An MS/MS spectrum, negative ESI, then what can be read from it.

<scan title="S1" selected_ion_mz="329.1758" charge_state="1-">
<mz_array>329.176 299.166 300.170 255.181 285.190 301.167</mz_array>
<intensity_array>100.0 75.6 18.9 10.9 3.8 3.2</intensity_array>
<annotation>"C20H25O4- (precursor)" "C19H23O3- (loss of CH2O)" "" "" "" ""</annotation>
</scan>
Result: Putatively 7-[2-(furan-3-yl)ethyl]-5-hydroxy-7,8-dimethyl-5,6,6a,8,9,10-hexahydro-1H-benzo[d][2]benzofuran-3-one (C20H26O4, [M-H]-): c1cc(CCC2(C)C(C)CCC34COC(=O)C3=CC(O)CC42)co1. Belongs to Prenol lipids.
